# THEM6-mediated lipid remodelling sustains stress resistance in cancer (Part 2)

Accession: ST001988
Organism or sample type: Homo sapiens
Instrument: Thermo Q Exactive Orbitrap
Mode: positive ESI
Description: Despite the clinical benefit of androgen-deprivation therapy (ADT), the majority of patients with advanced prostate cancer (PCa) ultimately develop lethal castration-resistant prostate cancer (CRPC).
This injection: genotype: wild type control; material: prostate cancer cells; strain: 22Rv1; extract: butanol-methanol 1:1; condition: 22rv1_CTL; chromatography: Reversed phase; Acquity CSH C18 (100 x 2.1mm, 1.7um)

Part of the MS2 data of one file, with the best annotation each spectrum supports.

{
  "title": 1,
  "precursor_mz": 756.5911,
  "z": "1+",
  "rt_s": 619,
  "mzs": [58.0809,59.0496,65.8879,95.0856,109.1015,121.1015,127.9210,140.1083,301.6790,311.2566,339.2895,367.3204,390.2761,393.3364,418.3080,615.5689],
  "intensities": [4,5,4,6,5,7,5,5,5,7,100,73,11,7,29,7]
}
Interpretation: [M+H]+ of PE O-38:3, C43H82NO7P. (p = 0.98).
Peak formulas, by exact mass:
59.0496 C3H7O+
95.0856 C7H11+
109.1015 C8H13+
121.1015 C9H13+
339.2895 C21H39O3+
367.3204 C23H43O3+
390.2761 C20H41NO4P+
393.3364 C25H45O3+
418.3080 C22H45NO4P+
615.5689 C41H75O3+

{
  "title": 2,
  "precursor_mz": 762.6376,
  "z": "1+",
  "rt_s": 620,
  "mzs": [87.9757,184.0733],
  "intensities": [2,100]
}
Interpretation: Level 3: PC O-35:0 | C43H88NO7P | [M+H]+. Sum composition; the individual chains are not resolved.
Peak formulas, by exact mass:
184.0733 C5H15NO4P+

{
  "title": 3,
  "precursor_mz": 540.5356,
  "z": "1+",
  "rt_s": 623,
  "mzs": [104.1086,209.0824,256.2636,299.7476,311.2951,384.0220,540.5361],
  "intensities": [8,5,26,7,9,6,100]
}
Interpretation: The ion is C34H70NO3+. (p = 0.96).
Peak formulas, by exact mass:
256.2636 C16H34NO+
311.2951 C20H39O2+
540.5361 precursor

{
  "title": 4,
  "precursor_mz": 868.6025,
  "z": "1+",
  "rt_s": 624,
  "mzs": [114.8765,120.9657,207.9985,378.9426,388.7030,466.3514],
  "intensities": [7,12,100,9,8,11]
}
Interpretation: [M+Na]+ of PS 40:1, C46H88NO10P. Another ion of the same compound would help confirm this. (p = 0.91).
Peak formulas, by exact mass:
207.9985 C3H8NNaO6P+

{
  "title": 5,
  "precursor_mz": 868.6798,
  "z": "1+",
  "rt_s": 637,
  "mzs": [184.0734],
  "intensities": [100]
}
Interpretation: Fragments are those of a phosphatidylcholine. Mass fits PC 42:3, C50H94NO8P, as [M+H]+.
Peak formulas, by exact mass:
184.0734 C5H15NO4P+

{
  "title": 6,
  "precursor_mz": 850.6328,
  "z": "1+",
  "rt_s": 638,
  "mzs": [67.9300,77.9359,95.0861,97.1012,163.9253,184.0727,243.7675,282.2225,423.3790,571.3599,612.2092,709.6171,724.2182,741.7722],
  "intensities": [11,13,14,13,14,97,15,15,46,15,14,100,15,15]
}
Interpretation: Formula only (level 4): ion C49H89NO8P+; adduct uncertain.
Peak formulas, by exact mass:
95.0861 C7H11+
97.1012 C7H13+
184.0727 C5H15NO4P+
282.2225 C20H28N+

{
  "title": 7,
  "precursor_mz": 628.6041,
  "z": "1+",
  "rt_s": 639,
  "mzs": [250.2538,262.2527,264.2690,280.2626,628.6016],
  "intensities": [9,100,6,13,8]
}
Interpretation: The ion is C42H78NO2+. (p = 1.00).
Peak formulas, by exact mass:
250.2538 C17H32N+
262.2527 C18H32N+
264.2690 C18H34N+
280.2626 C18H34NO+
628.6016 precursor

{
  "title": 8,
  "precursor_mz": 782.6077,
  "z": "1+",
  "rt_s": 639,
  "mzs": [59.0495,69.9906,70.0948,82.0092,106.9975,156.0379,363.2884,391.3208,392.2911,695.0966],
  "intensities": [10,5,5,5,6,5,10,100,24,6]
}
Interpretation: The ion is C45H85NO7P+. Class: Glycerophospholipids. (p = 0.99).
Peak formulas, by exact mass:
59.0495 C3H7O+
363.2884 C23H39O3+
391.3208 C25H43O3+
392.2911 C20H43NO4P+

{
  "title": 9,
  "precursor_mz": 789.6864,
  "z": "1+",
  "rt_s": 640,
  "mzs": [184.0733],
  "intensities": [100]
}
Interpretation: [M+H]+ of SM 40:0;O2, C45H93N2O6P (rule-based lipid annotation).
Peak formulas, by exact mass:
184.0733 C5H15NO4P+

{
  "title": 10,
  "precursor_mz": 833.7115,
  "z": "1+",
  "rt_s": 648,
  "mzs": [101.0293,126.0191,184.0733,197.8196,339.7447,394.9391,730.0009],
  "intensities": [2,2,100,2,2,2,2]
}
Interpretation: The ion is C47H98N2O7P+. (p = 0.96).
Peak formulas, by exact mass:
184.0733 C5H15NO4P+

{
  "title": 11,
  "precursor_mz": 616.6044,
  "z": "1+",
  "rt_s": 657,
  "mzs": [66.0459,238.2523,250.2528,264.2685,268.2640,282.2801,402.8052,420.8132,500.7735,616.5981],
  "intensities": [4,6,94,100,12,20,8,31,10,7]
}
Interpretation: The ion is C41H78NO2+. Class: Sphingolipids. (p = 0.93).
Peak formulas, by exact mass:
238.2523 C16H32N+
250.2528 C17H32N+
264.2685 C18H34N+
268.2640 C17H34NO+
282.2801 C18H36NO+
616.5981 precursor

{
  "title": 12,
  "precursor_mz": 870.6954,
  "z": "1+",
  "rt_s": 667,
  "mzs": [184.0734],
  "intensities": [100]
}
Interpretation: [M+H]+ of PC 42:2, C50H96NO8P (rule-based lipid annotation).
Peak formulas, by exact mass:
184.0734 C5H15NO4P+

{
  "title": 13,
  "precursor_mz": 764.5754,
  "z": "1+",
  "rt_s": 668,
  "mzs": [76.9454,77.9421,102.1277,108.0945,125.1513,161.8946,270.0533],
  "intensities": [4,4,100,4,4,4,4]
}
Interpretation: No confident match or formula.

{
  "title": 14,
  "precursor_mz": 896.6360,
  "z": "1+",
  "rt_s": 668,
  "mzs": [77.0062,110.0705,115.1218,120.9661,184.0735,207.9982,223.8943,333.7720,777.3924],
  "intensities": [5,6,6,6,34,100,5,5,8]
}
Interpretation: [M+Na]+ of PS 42:1, C48H92NO10P. (p = 0.96).
Peak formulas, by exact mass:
207.9982 C3H8NNaO6P+

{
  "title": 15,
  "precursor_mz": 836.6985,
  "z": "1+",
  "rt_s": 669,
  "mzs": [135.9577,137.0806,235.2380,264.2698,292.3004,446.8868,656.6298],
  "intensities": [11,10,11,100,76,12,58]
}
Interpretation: HexCer 44:3;O2, C50H93NO8, [M+H]+; hexosylceramide by its class-specific fragments.
Peak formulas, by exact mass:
137.0806 C5H13O4+
264.2698 C18H34N+
292.3004 C20H38N+

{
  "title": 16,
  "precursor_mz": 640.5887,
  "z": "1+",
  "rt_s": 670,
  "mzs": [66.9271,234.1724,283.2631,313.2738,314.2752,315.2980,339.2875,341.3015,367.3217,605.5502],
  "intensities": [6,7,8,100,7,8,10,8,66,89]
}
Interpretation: Lipid: DG 16:0_20:1 (C39H74O5, [M+NH4]+).
Peak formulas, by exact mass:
283.2631 C18H35O2+
313.2738 C19H37O3+
367.3217 C23H43O3+
605.5502 C39H73O4+

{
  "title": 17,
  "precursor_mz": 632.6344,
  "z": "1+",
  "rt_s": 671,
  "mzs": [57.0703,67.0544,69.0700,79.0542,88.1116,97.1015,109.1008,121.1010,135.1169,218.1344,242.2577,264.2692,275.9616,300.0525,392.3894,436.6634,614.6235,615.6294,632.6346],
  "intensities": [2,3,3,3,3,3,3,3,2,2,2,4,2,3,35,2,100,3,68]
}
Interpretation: The ion is C42H82NO2+. (p = 0.98).
Peak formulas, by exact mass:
264.2692 C18H34N+
392.3894 C26H50NO+
614.6235 C42H80NO+
632.6346 precursor

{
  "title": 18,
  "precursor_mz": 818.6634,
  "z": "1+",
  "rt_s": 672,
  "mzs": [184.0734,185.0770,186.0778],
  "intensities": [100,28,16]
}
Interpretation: C46H93NO8P+; most likely C46H92NO8P as [M+H]+. No structure assigned. Class: Glycerophospholipids. (p = 1.00).
Peak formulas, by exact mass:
184.0734 C5H15NO4P+

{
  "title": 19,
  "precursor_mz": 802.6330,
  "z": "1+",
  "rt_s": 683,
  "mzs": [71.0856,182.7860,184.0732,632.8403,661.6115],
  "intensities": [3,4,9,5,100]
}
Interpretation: The ion is C45H89NO8P+. Class: Glycerophospholipids. (p = 0.97).
Peak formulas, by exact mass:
184.0732 C5H15NO4P+
661.6115 C43H81O4+

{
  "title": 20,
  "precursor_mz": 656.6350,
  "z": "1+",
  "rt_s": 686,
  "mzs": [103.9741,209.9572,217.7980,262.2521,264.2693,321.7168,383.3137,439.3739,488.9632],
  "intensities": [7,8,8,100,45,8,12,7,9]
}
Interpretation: Cer 44:3;O2, C44H83NO3, [M+H-H2O]+; ceramide by its class-specific fragments.
Peak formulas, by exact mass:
262.2521 C18H32N+
264.2693 C18H34N+

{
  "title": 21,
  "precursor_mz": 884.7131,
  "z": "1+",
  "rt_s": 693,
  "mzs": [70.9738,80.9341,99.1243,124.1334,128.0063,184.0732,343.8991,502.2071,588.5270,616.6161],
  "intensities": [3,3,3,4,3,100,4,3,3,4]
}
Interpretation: Precursor ion composition C51H99NO8P+; no structure assigned.
Peak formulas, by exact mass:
184.0732 C5H15NO4P+

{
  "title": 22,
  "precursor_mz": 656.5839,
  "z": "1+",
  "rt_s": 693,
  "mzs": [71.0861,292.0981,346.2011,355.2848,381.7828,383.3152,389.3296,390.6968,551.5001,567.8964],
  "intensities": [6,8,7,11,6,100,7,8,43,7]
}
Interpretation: C39H78NO6+; most likely C39H74O6 as [M+NH4]+. No structure assigned. Class: Glycerolipids. (p = 0.96).
Peak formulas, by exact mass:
71.0861 C5H11+
355.2848 C21H39O4+
383.3152 C23H43O4+
